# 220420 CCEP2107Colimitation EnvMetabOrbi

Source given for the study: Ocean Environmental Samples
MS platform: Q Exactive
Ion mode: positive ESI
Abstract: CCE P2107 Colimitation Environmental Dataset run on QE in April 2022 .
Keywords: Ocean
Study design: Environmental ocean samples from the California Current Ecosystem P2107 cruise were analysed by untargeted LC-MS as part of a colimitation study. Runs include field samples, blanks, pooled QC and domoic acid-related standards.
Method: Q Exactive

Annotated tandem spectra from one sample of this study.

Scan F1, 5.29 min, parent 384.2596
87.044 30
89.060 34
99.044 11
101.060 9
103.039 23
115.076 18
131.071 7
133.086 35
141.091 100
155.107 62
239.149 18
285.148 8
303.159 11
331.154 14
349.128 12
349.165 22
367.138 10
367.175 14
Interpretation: Ion C17H38NO8+, likely [M+NH4]+ of C17H34O8; structure open.

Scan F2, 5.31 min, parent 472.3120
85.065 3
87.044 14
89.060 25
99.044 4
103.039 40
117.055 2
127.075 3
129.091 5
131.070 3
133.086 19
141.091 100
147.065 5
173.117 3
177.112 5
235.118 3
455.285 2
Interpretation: Ion C21H46NO10+, likely [M+NH4]+ of C21H42O10; structure open.
Structure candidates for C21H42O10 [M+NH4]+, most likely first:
- C=CCOCCOCCOCCOCCOCCOCCOCCOCCOCCO 0.11
- not listed 0.89

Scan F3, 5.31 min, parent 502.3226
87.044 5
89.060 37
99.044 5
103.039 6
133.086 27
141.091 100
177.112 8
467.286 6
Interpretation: Ion C22H48NO11+, likely [M+NH4]+ of C22H44O11; structure open.

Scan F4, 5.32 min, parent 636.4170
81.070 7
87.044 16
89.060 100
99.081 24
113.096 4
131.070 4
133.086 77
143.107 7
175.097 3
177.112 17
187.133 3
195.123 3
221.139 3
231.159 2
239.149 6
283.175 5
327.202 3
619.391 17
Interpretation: Peaks explained: 133.086 C6H13O3+, 89.060 C4H9O2+. Ion C28H62NO14+, likely [M+NH4]+ of C28H58O14; structure open.

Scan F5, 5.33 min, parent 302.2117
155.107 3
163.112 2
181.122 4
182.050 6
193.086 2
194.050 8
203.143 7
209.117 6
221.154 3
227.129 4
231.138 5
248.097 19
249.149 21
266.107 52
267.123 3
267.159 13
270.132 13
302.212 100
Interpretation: Unassigned.

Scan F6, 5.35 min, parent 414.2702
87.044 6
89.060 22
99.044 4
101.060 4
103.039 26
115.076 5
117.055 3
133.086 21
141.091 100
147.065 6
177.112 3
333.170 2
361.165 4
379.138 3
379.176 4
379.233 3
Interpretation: Main product ions: 141.091 C8H13O2+, 133.086 C6H13O3+, 103.039 C4H7O3+, 89.060 C4H9O2+. Ion C18H40NO9+, likely [M+NH4]+ of C18H36O9; structure open.

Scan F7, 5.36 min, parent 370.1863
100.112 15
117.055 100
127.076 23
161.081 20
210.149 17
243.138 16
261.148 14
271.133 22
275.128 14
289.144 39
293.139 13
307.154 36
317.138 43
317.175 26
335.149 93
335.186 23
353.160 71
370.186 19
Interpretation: Fragments: 335.149 C18H23O6+, 117.055 C5H9O3+. Ion C18H28NO7+, likely [M+NH4]+ of C18H24O7; structure open.

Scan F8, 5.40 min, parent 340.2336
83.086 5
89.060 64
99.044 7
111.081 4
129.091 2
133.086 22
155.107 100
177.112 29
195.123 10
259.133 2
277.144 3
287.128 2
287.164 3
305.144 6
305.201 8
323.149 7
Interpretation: Main product ions: 155.107 C9H15O2+, 89.060 C4H9O2+. Ion C15H34NO7+, likely [M+NH4]+ of C15H30O7; structure open.
